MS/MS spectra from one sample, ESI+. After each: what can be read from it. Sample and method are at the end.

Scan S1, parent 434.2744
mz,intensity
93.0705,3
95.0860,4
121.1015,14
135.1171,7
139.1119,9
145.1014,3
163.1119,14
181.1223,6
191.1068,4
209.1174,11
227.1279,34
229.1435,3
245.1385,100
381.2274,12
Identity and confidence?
Likely formula C21H36O8 ([M+NH4]+, ion C21H40NO8+). tR 7.2 min.
Annotated peaks: m/z 121.1015 C9H13+; m/z 135.1171 C10H15+; m/z 139.1119 C9H15O+; m/z 163.1119 C11H15O+; m/z 181.1223 C11H17O2+; m/z 209.1174 C12H17O3+; m/z 227.1279 C12H19O4+; m/z 245.1385 C12H21O5+ (loss of C9H19NO3); m/z 381.2274 C21H33O6+ (loss of 2 H2O + NH3)

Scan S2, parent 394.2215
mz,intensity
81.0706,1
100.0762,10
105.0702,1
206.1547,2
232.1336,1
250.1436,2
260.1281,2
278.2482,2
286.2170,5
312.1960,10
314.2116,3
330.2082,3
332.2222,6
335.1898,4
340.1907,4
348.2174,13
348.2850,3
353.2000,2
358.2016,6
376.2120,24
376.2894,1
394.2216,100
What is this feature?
Formula C21H31NO6 ([M+H]+), rings plus double bonds: 7. No structure assigned. tR 7.3 min.
Annotated peaks: m/z 81.0706 C6H9+; m/z 100.0762 C5H10NO+; m/z 105.0702 C8H9+; m/z 206.1547 C13H20NO+ (loss of C8H12O5); m/z 232.1336 C14H18NO2+ (loss of C7H14O4); m/z 250.1436 C14H20NO3+ (loss of C7H12O3); m/z 260.1281 C15H18NO3+ (loss of C6H14O3); m/z 278.2482 C18H32NO+ (loss of C3O5); m/z 286.2170 C19H28NO+ (loss of C2H4O5); m/z 312.1960 C20H26NO2+ (loss of CH6O4); m/z 314.2116 C20H28NO2+ (loss of CH4O4); m/z 330.2082 C20H28NO3+ (loss of CH2O2 + H2O); m/z 332.2222 C20H30NO3+ (loss of CH2O3); m/z 340.1907 C21H26NO3+ (loss of 3 H2O); m/z 348.2174 C20H30NO4+ (loss of CH2O2); m/z 358.2016 C21H28NO4+ (loss of 2 H2O); m/z 376.2120 C21H30NO5+ (loss of H2O); m/z 394.2216 precursor

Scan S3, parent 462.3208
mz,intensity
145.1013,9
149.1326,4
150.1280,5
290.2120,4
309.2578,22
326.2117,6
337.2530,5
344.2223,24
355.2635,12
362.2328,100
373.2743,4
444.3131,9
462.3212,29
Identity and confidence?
Composition C27H44NO5+; not identified further. Likely class: Steroids and steroid derivatives. tR 7.3 min.
Annotated peaks: m/z 145.1013 C11H13+; m/z 149.1326 C11H17+; m/z 150.1280 C10H16N+; m/z 309.2578 C23H33+ (loss of C4H11NO5); m/z 337.2530 C24H33O+ (loss of C3H11NO4); m/z 344.2223 C21H30NO3+ (loss of C6H14O2); m/z 355.2635 C24H35O2+ (loss of C3H9NO3); m/z 362.2328 C21H32NO4+ (loss of C6H12O); m/z 373.2743 C24H37O3+ (loss of C3H7NO2); m/z 444.3131 C27H42NO4+ (loss of H2O); m/z 462.3212 precursor

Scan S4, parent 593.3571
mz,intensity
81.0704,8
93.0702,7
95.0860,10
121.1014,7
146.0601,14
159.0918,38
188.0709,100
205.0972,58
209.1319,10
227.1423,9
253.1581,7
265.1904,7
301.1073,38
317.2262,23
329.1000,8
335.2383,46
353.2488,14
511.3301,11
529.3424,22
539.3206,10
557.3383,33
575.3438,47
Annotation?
Likely formula C35H48N2O6 ([M+H]+, ion C35H49N2O6+). tR 7.4 min.
Ranked candidates for C35H48N2O6 [M+H]+: CC(CCC(=O)NC(Cc1c[nH]c2ccccc12)C(=O)O)C1CCC2C3C(=O)CC4CC(O)CCC4(C)C3CC(O)C12C (in silico) (10%); CC(CCC(=O)NC(Cc1c[nH]c2ccccc12)C(=O)O)C1CCC2C3C(=O)C(O)C4CC(O)CCC4(C)C3CCC12C (in silico) (3%); other (87%)
Annotated peaks: m/z 81.0704 C6H9+; m/z 93.0702 C7H9+; m/z 95.0860 C7H11+; m/z 121.1014 C9H13+; m/z 146.0601 C9H8NO+; m/z 159.0918 C10H11N2+; m/z 188.0709 C11H10NO2+; m/z 205.0972 C11H13N2O2+; m/z 209.1319 C16H17+; m/z 227.1423 C16H19O+; m/z 253.1581 C18H21O+; m/z 265.1904 C15H25N2O2+; m/z 301.1073 C17H17O5+; m/z 317.2262 C24H29+; m/z 335.2383 C24H31O+; m/z 353.2488 C24H33O2+; m/z 511.3301 C31H45NO5+•; m/z 529.3424 C34H45N2O3+ (loss of CH2O2 + H2O); m/z 557.3383 C35H45N2O4+ (loss of 2 H2O)

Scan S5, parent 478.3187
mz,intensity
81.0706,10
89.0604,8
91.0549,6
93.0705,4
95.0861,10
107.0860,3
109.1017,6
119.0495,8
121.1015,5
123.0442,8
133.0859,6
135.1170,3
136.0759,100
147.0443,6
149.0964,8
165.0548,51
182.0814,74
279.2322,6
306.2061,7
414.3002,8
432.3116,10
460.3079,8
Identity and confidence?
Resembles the [M+H]+ spectrum of FA 14:1 amide of tyrosine (m/z 390.2639); the precursor differs by +C4H8O2. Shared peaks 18, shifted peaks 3. Likely C27H43NO6, observed as [M+H]+. The scaffold is a hypothesis. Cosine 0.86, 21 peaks. tR 7.5 min.
Annotated peaks: m/z 81.0706 C6H9+; m/z 91.0549 C7H7+; m/z 93.0705 C7H9+; m/z 95.0861 C7H11+; m/z 107.0860 C8H11+; m/z 109.1017 C8H13+; m/z 119.0495 C8H7O+; m/z 121.1015 C9H13+; m/z 123.0442 C7H7O2+; m/z 135.1170 C10H15+; m/z 136.0759 C8H10NO+; m/z 147.0443 C9H7O2+; m/z 165.0548 C9H9O3+; m/z 182.0814 C9H12NO3+; m/z 279.2322 C18H31O2+ (loss of C9H13NO4); m/z 432.3116 C26H42NO4+ (loss of CH2O2)

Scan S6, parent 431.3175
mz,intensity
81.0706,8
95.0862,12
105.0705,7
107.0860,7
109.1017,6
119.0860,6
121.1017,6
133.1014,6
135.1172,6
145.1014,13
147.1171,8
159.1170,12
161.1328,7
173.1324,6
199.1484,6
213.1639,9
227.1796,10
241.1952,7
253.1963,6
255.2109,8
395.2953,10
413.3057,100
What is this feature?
Composition C27H43O4+; not identified further. Likely class: Steroids and steroid derivatives. tR 7.5 min.
Annotated peaks: m/z 81.0706 C6H9+; m/z 95.0862 C7H11+; m/z 105.0705 C8H9+; m/z 107.0860 C8H11+; m/z 109.1017 C8H13+; m/z 119.0860 C9H11+; m/z 121.1017 C9H13+; m/z 133.1014 C10H13+; m/z 135.1172 C10H15+; m/z 145.1014 C11H13+; m/z 147.1171 C11H15+; m/z 159.1170 C12H15+; m/z 161.1328 C12H17+; m/z 173.1324 C13H17+; m/z 199.1484 C15H19+; m/z 213.1639 C16H21+; m/z 227.1796 C17H23+; m/z 241.1952 C18H25+ (loss of C9H18O4); m/z 253.1963 C19H25+ (loss of C8H18O4); m/z 255.2109 C19H27+ (loss of C8H16O4); m/z 395.2953 C27H39O2+ (loss of 2 H2O); m/z 413.3057 C27H41O3+ (loss of H2O)

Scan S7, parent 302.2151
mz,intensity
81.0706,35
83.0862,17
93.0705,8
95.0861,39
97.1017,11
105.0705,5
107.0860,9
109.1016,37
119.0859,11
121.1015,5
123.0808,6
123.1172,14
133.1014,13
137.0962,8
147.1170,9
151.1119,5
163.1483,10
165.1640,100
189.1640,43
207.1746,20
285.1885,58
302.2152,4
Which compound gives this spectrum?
Composition C16H32NO2S+; not identified further. tR 7.5 min.
Annotated peaks: m/z 81.0706 C6H9+; m/z 83.0862 C6H11+; m/z 93.0705 C7H9+; m/z 95.0861 C7H11+; m/z 97.1017 C7H13+; m/z 105.0705 C8H9+ (loss of C8H23NO2S); m/z 107.0860 C8H11+ (loss of C8H21NO2S); m/z 109.1016 C8H13+ (loss of C8H19NO2S); m/z 119.0859 C9H11+ (loss of C7H21NO2S); m/z 121.1015 C9H13+ (loss of C7H19NO2S); m/z 123.0808 C8H11O+ (loss of C8H21NOS); m/z 123.1172 C9H15+ (loss of C7H17NO2S); m/z 133.1014 C10H13+ (loss of C6H19NO2S); m/z 137.0962 C9H13O+ (loss of C7H19NOS); m/z 147.1170 C11H15+ (loss of C5H17NO2S); m/z 151.1119 C10H15O+ (loss of C6H17NOS); m/z 163.1483 C12H19+ (loss of C4H13NO2S); m/z 165.1640 C12H21+ (loss of C4H11NO2S); m/z 189.1640 C14H21+ (loss of C2H11NO2S); m/z 207.1746 C14H23O+ (loss of C2H9NOS); m/z 285.1885 C16H29O2S+ (loss of NH3); m/z 302.2152 precursor

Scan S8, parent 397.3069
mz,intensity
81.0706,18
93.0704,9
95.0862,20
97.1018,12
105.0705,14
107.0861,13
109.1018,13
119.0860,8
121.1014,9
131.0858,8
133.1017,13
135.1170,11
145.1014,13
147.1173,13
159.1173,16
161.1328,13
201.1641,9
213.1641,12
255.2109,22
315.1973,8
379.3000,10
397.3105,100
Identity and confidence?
Formula only (level 4): ion C25H42NaO2+; adduct uncertain. tR 7.6 min.
Annotated peaks: m/z 81.0706 C6H9+; m/z 93.0704 C7H9+; m/z 95.0862 C7H11+; m/z 97.1018 C7H13+; m/z 105.0705 C8H9+; m/z 107.0861 C8H11+; m/z 109.1018 C8H13+; m/z 119.0860 C9H11+; m/z 121.1014 C9H13+; m/z 131.0858 C10H11+; m/z 133.1017 C10H13+; m/z 135.1170 C10H15+; m/z 145.1014 C11H13+; m/z 147.1173 C11H15+; m/z 159.1173 C12H15+; m/z 161.1328 C12H17+; m/z 201.1641 C15H21+ (loss of C10H21NaO2); m/z 213.1641 C16H21+ (loss of C9H21NaO2); m/z 255.2109 C19H27+ (loss of C6H15NaO2); m/z 397.3105 precursor

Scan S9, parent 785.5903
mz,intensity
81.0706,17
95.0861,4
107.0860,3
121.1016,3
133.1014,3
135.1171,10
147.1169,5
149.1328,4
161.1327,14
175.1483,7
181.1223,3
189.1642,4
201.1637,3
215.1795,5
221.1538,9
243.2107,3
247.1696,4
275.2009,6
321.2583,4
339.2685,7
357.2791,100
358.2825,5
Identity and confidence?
Composition C48H81O8+; not identified further. Likely class: Steroids and steroid derivatives. tR 7.6 min.
Ranked candidates for C24H40O4 [2M+H]+: Hyodeoxycholic acid, CC(CCC(=O)O)C1CCC2C3CC(O)C4CC(O)CCC4(C)C3CCC12C (30%); ChenoDeoxyCholic acid, CC(CCC(=O)O)C1CCC2C3C(O)CC4CC(O)CCC4(C)C3CCC12C (12%); CC(CCC(=O)O)C1CCC2C3CCC4CC(O)CCC4(C)C3C(O)CC12C (4%); other (54%)
Annotated peaks: m/z 81.0706 C6H9+; m/z 95.0861 C7H11+; m/z 135.1171 C10H15+; m/z 147.1169 C11H15+; m/z 149.1328 C11H17+; m/z 161.1327 C12H17+; m/z 175.1483 C13H19+; m/z 189.1642 C14H21+; m/z 215.1795 C16H23+; m/z 221.1538 C14H21O2+; m/z 247.1696 C16H23O2+; m/z 275.2009 C18H27O2+; m/z 339.2685 C24H35O+; m/z 357.2791 C24H37O2+

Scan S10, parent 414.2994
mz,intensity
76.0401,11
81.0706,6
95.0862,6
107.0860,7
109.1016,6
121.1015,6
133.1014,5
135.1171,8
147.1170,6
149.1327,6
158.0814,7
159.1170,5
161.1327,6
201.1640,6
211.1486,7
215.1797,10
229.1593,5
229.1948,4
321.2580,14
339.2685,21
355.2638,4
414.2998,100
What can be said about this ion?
Composition C26H40NO3+; not identified further. Likely class: Steroids and steroid derivatives. tR 7.6 min.
Annotated peaks: m/z 76.0401 C2H6NO2+; m/z 81.0706 C6H9+; m/z 95.0862 C7H11+; m/z 107.0860 C8H11+; m/z 109.1016 C8H13+; m/z 121.1015 C9H13+; m/z 133.1014 C10H13+; m/z 135.1171 C10H15+; m/z 147.1170 C11H15+; m/z 149.1327 C11H17+; m/z 158.0814 C7H12NO3+; m/z 159.1170 C12H15+; m/z 161.1327 C12H17+; m/z 201.1640 C15H21+; m/z 211.1486 C16H19+; m/z 215.1797 C16H23+ (loss of C10H17NO3); m/z 229.1593 C16H21O+ (loss of C10H19NO2); m/z 229.1948 C17H25+ (loss of C9H15NO3); m/z 321.2580 C24H33+ (loss of C2H7NO3); m/z 339.2685 C24H35O+ (loss of C2H5NO2); m/z 355.2638 C24H35O2+ (loss of C2H5NO); m/z 414.2998 precursor

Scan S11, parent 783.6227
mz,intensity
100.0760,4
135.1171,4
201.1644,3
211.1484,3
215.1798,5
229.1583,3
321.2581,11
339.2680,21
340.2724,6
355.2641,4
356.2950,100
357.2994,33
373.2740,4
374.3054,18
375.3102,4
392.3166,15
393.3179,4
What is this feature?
Composition C48H83N2O6+; not identified further. Likely class: Steroids and steroid derivatives. tR 7.7 min.
Ranked candidates for C24H41NO3 [2M+H]+: CC(CCC(N)=O)C1CCC2C3CC(O)C4CC(O)CCC4(C)C3CCC12C (in silico) (17%); CC(CCC(N)=O)C1CCC2C3C(O)CC4CC(O)CCC4(C)C3CCC12C (14%); other (69%)
Annotated peaks: m/z 100.0760 C5H10NO+; m/z 215.1798 C16H23+; m/z 321.2581 C24H33+; m/z 339.2680 C24H35O+; m/z 355.2641 C24H35O2+; m/z 356.2950 C24H38NO+; m/z 374.3054 C24H40NO2+; m/z 392.3166 C24H42NO3+

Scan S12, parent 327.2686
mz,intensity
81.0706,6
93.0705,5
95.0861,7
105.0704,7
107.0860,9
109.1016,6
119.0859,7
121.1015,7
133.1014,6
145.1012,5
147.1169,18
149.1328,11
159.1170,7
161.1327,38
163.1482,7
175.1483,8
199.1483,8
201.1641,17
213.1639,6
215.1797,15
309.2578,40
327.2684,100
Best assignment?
Composition C23H35O+; not identified further. tR 7.7 min.
Annotated peaks: m/z 81.0706 C6H9+; m/z 93.0705 C7H9+; m/z 95.0861 C7H11+; m/z 105.0704 C8H9+; m/z 107.0860 C8H11+; m/z 109.1016 C8H13+; m/z 119.0859 C9H11+; m/z 121.1015 C9H13+; m/z 133.1014 C10H13+ (loss of C13H22O); m/z 145.1012 C11H13+ (loss of C12H22O); m/z 147.1169 C11H15+ (loss of C12H20O); m/z 149.1328 C11H17+ (loss of C12H18O); m/z 159.1170 C12H15+ (loss of C11H20O); m/z 161.1327 C12H17+ (loss of C11H18O); m/z 163.1482 C12H19+ (loss of C11H16O); m/z 175.1483 C13H19+ (loss of C10H16O); m/z 199.1483 C15H19+ (loss of C8H16O); m/z 201.1641 C15H21+ (loss of C8H14O); m/z 213.1639 C16H21+ (loss of C7H14O); m/z 215.1797 C16H23+ (loss of C7H12O); m/z 309.2578 C23H33+ (loss of H2O); m/z 327.2684 precursor

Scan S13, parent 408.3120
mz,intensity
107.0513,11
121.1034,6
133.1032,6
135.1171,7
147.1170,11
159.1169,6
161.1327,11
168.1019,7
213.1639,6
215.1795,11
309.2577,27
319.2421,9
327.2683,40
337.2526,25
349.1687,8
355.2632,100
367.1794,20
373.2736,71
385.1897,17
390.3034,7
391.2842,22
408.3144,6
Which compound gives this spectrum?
Composition C24H42NO4+; not identified further. Likely class: Steroids and steroid derivatives. tR 7.7 min.
Annotated peaks: m/z 135.1171 C10H15+; m/z 147.1170 C11H15+; m/z 159.1169 C12H15+; m/z 161.1327 C12H17+; m/z 168.1019 C9H14NO2+; m/z 213.1639 C16H21+ (loss of C8H21NO4); m/z 215.1795 C16H23+ (loss of C8H19NO4); m/z 309.2577 C23H33+ (loss of CH9NO4); m/z 319.2421 C24H31+ (loss of H11NO4); m/z 327.2683 C23H35O+ (loss of CH7NO3); m/z 337.2526 C24H33O+ (loss of H9NO3); m/z 355.2632 C24H35O2+ (loss of 2 H2O + NH3); m/z 373.2736 C24H37O3+ (loss of H2O + NH3); m/z 391.2842 C24H39O4+ (loss of NH3); m/z 408.3144 precursor

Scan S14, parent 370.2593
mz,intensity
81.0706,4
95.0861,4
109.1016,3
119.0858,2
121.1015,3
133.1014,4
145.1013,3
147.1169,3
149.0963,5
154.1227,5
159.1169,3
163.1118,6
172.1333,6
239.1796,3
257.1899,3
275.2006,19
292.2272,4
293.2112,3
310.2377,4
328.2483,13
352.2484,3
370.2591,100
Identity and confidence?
Composition C20H36NO5+; not identified further. tR 7.8 min.
Annotated peaks: m/z 81.0706 C6H9+; m/z 95.0861 C7H11+; m/z 109.1016 C8H13+; m/z 119.0858 C9H11+; m/z 121.1015 C9H13+; m/z 133.1014 C10H13+; m/z 145.1013 C11H13+; m/z 147.1169 C11H15+; m/z 149.0963 C10H13O+; m/z 154.1227 C9H16NO+; m/z 159.1169 C12H15+; m/z 163.1118 C11H15O+; m/z 172.1333 C9H18NO2+ (loss of C11H18O3); m/z 239.1796 C18H23+ (loss of C2H13NO5); m/z 257.1899 C18H25O+ (loss of C2H11NO4); m/z 275.2006 C18H27O2+ (loss of C2H9NO3); m/z 292.2272 C18H30NO2+ (loss of C2H6O3); m/z 293.2112 C18H29O3+ (loss of C2H7NO2); m/z 310.2377 C18H32NO3+ (loss of C2H4O2); m/z 328.2483 C18H34NO4+ (loss of C2H2O); m/z 352.2484 C20H34NO4+ (loss of H2O); m/z 370.2591 precursor

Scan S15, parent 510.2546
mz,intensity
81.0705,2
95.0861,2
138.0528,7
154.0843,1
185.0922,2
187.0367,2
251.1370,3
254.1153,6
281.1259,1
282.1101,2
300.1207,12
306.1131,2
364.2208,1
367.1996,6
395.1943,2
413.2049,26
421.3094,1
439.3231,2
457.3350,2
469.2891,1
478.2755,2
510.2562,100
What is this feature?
Likely formula C26H37N3O6 ([M+Na]+, ion C26H37N3NaO6+). tR 7.8 min.
Annotated peaks: m/z 81.0705 C6H9+; m/z 95.0861 C7H11+; m/z 138.0528 C5H9NNaO2+; m/z 154.0843 C6H13NNaO2+; m/z 185.0922 C8H13N2O3+; m/z 187.0367 C9H8NaO3+; m/z 251.1370 C11H20N2NaO3+; m/z 254.1153 C14H17NNaO2+; m/z 281.1259 C15H18N2NaO2+; m/z 364.2208 C17H31N3NaO4+ (loss of C9H6O2); m/z 367.1996 C20H28N2NaO3+ (loss of C6H9NO3); m/z 395.1943 C21H28N2NaO4+ (loss of C5H9NO2); m/z 413.2049 C21H30N2NaO5+ (loss of C5H7NO); m/z 510.2562 precursor

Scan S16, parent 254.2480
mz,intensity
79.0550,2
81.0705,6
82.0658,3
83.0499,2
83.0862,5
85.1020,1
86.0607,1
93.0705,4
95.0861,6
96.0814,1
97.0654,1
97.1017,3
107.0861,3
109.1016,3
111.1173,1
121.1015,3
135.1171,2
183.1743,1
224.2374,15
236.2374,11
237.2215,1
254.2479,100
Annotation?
Composition C16H32NO+; not identified further. tR 7.8 min.
Annotated peaks: m/z 79.0550 C6H7+ (loss of C10H25NO); m/z 81.0705 C6H9+ (loss of C10H23NO); m/z 82.0658 C5H8N+ (loss of C11H24O); m/z 83.0499 C5H7O+ (loss of C11H25N); m/z 83.0862 C6H11+ (loss of C10H21NO); m/z 85.1020 C6H13+ (loss of C10H19NO); m/z 86.0607 C4H8NO+ (loss of C12H24); m/z 93.0705 C7H9+ (loss of C9H23NO); m/z 95.0861 C7H11+ (loss of C9H21NO); m/z 96.0814 C6H10N+ (loss of C10H22O); m/z 97.0654 C6H9O+ (loss of C10H23N); m/z 97.1017 C7H13+ (loss of C9H19NO); m/z 107.0861 C8H11+ (loss of C8H21NO); m/z 109.1016 C8H13+ (loss of C8H19NO); m/z 111.1173 C8H15+ (loss of C8H17NO); m/z 121.1015 C9H13+ (loss of C7H19NO); m/z 135.1171 C10H15+ (loss of C6H17NO); m/z 183.1743 C12H23O+ (loss of C4H9N); m/z 224.2374 C15H30N+ (loss of CH2O); m/z 236.2374 C16H30N+ (loss of H2O); m/z 237.2215 C16H29O+ (loss of NH3); m/z 254.2479 precursor

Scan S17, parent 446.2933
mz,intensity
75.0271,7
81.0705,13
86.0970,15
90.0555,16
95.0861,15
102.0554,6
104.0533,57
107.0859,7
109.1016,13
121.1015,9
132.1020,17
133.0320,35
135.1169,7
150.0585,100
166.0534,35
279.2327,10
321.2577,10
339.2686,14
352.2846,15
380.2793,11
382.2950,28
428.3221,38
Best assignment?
Likely formula C23H43NO5S ([M+H]+, ion C23H44NO5S+). Likely class: Carboxylic acids and derivatives. tR 7.9 min.
Ranked candidates for C23H43NO5S [M+H]+: CSCCC(NC(=O)CCCCCCCCCCCCCCCCC(=O)O)C(=O)O (in silico) (8%); CSCCC(NC(=O)CCCCCCCC1OC1CCCCCCCCO)C(=O)O (in silico) (8%); other (84%)
Annotated peaks: m/z 75.0271 C3H7S+; m/z 81.0705 C6H9+; m/z 86.0970 C5H12N+; m/z 90.0555 C3H8NO2+; m/z 95.0861 C7H11+; m/z 102.0554 C4H8NO2+; m/z 104.0533 C4H10NS+; m/z 107.0859 C8H11+; m/z 109.1016 C8H13+; m/z 121.1015 C9H13+; m/z 132.1020 C6H14NO2+; m/z 133.0320 C5H9O2S+; m/z 135.1169 C10H15+; m/z 150.0585 C5H12NO2S+; m/z 166.0534 C5H12NO3S+; m/z 279.2327 C18H31O2+ (loss of C5H13NO3S); m/z 352.2846 C21H38NO3+ (loss of C2H6O2S); m/z 380.2793 C22H38NO4+ (loss of CH6OS); m/z 382.2950 C22H40NO4+ (loss of CH4OS)

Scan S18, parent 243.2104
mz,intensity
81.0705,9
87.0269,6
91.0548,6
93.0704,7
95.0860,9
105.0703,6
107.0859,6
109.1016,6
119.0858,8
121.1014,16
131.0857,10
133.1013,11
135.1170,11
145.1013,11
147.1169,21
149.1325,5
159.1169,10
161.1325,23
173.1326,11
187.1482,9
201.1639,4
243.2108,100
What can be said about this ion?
Composition C18H27+; not identified further. tR 7.9 min.
Ranked candidates for C18H28O [M+H-H2O]+: CCC=CCC=CCC=CC=CC(O)CC=CCC (in silico) (4%); CCC=CCC=CC=CC(O)CC=CCC=CCC (in silico) (3%); CCC=CCC=CCC=CCC=CC=CC(O)CC (in silico) (3%); other (90%)
Annotated peaks: m/z 81.0705 C6H9+ (loss of C12H18); m/z 91.0548 C7H7+ (loss of C11H20); m/z 93.0704 C7H9+ (loss of C11H18); m/z 95.0860 C7H11+ (loss of C11H16); m/z 105.0703 C8H9+ (loss of C10H18); m/z 107.0859 C8H11+ (loss of C10H16); m/z 109.1016 C8H13+ (loss of C10H14); m/z 119.0858 C9H11+ (loss of C9H16); m/z 121.1014 C9H13+ (loss of C9H14); m/z 131.0857 C10H11+ (loss of C8H16); m/z 133.1013 C10H13+ (loss of C8H14); m/z 135.1170 C10H15+ (loss of C8H12); m/z 145.1013 C11H13+ (loss of C7H14); m/z 147.1169 C11H15+ (loss of C7H12); m/z 149.1325 C11H17+ (loss of C7H10); m/z 159.1169 C12H15+ (loss of C6H12); m/z 161.1325 C12H17+ (loss of C6H10); m/z 173.1326 C13H17+ (loss of C5H10); m/z 187.1482 C14H19+ (loss of C4H8); m/z 201.1639 C15H21+ (loss of C3H6); m/z 243.2108 precursor

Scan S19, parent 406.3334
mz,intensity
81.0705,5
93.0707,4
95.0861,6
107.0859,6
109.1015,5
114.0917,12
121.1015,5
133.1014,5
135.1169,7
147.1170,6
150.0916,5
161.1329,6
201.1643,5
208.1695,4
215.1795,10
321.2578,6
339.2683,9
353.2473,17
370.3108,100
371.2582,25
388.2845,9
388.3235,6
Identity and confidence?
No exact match. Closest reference: a known compound, CC(CCC(=O)N(C)C)C1CCC2C3C(O)CC4CC(O)CCC4(C)C3CCC12C ([M+H]+ 420.3472), shifted by -14.0157 (-CH2). 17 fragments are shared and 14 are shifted. So [M+H]+ of C25H43NO3. The formula is firmer than the structure. tR 8.0 min.
Annotated peaks: m/z 81.0705 C6H9+; m/z 93.0707 C7H9+; m/z 95.0861 C7H11+; m/z 107.0859 C8H11+; m/z 109.1015 C8H13+; m/z 114.0917 C6H12NO+; m/z 121.1015 C9H13+; m/z 133.1014 C10H13+; m/z 135.1169 C10H15+; m/z 147.1170 C11H15+; m/z 161.1329 C12H17+; m/z 201.1643 C15H21+; m/z 208.1695 C13H22NO+ (loss of C12H22O2); m/z 215.1795 C16H23+ (loss of C9H21NO3); m/z 321.2578 C24H33+ (loss of CH11NO3); m/z 339.2683 C24H35O+ (loss of CH9NO2); m/z 370.3108 C25H40NO+ (loss of 2 H2O); m/z 388.3235 C25H42NO2+ (loss of H2O)

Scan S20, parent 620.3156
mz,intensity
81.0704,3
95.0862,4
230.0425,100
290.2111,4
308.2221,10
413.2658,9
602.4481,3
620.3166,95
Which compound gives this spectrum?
Unknown. tR 8.0 min.

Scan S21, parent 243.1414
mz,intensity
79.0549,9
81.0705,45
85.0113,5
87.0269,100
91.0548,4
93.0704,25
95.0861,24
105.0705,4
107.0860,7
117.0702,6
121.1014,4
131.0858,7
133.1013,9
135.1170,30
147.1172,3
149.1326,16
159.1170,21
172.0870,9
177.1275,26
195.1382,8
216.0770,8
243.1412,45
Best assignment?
Composition C13H23O2S+; not identified further. tR 8.0 min.
Annotated peaks: m/z 79.0549 C6H7+ (loss of C7H16O2S); m/z 81.0705 C6H9+ (loss of C7H14O2S); m/z 85.0113 C4H5S+ (loss of C9H18O2); m/z 87.0269 C4H7S+ (loss of C9H16O2); m/z 91.0548 C7H7+ (loss of C6H16O2S); m/z 93.0704 C7H9+ (loss of C6H14O2S); m/z 95.0861 C7H11+ (loss of C6H12O2S); m/z 105.0705 C8H9+ (loss of C5H14O2S); m/z 107.0860 C8H11+ (loss of C5H12O2S); m/z 117.0702 C9H9+ (loss of C4H14O2S); m/z 131.0858 C10H11+ (loss of C3H12O2S); m/z 133.1013 C10H13+ (loss of C3H10O2S); m/z 135.1170 C10H15+ (loss of C3H8O2S); m/z 149.1326 C11H17+ (loss of C2H6O2S); m/z 159.1170 C12H15+ (loss of CH8O2S); m/z 177.1275 C12H17O+ (loss of CH6OS); m/z 195.1382 C12H19O2+ (loss of CH4S); m/z 243.1412 precursor

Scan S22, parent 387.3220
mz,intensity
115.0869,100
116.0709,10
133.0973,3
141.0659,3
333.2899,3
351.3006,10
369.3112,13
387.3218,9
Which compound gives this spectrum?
Composition C21H43N2O4+; not identified further. Likely class: Carboxylic acids and derivatives. tR 8.1 min.
Annotated peaks: m/z 115.0869 C5H11N2O+; m/z 116.0709 C5H10NO2+; m/z 351.3006 C21H39N2O2+ (loss of 2 H2O); m/z 369.3112 C21H41N2O3+ (loss of H2O); m/z 387.3218 precursor

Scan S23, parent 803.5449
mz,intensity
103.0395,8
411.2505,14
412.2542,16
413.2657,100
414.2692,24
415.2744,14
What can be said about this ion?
Composition C48H76NaO8+; not identified further. Likely class: Steroids and steroid derivatives. tR 8.2 min.
Annotated peaks: m/z 103.0395 C4H7O3+; m/z 411.2505 C24H36NaO4+; m/z 413.2657 C24H38NaO4+

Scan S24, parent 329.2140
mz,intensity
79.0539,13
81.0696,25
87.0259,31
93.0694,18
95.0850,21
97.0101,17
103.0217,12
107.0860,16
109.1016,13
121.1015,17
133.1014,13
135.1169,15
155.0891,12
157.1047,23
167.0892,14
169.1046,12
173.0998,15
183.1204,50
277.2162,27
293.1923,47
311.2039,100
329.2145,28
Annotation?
Composition C18H33O3S+; not identified further. tR 8.3 min.
Annotated peaks: m/z 79.0539 C6H7+; m/z 81.0696 C6H9+; m/z 87.0259 C4H7S+; m/z 93.0694 C7H9+; m/z 95.0850 C7H11+; m/z 97.0101 C5H5S+; m/z 103.0217 C4H7OS+; m/z 107.0860 C8H11+; m/z 109.1016 C8H13+; m/z 121.1015 C9H13+; m/z 133.1014 C10H13+ (loss of C8H20O3S); m/z 135.1169 C10H15+ (loss of C8H18O3S); m/z 155.0891 C9H15S+ (loss of C9H18O3); m/z 157.1047 C9H17S+ (loss of C9H16O3); m/z 167.0892 C10H15S+ (loss of C8H18O3); m/z 169.1046 C10H17S+ (loss of C8H16O3); m/z 173.0998 C9H17OS+ (loss of C9H16O2); m/z 183.1204 C11H19S+ (loss of C7H14O3); m/z 277.2162 C18H29O2+ (loss of H4OS); m/z 311.2039 C18H31O2S+ (loss of H2O); m/z 329.2145 precursor

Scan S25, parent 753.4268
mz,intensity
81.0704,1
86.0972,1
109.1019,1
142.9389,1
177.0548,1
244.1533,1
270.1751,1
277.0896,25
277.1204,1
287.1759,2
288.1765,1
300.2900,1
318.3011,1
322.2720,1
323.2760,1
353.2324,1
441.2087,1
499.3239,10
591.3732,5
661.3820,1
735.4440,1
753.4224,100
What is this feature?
No annotation. tR 8.5 min.

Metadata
Organism or sample type: Mus musculus
Instrument: Q Exactive
Preparation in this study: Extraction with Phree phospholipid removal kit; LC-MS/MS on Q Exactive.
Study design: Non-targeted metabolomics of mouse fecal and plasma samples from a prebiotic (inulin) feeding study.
Material: feces
Extract: Phree phospholipid removal kit
Treatment: inulin prebiotic
Data set: Plasma and Fecal Samples
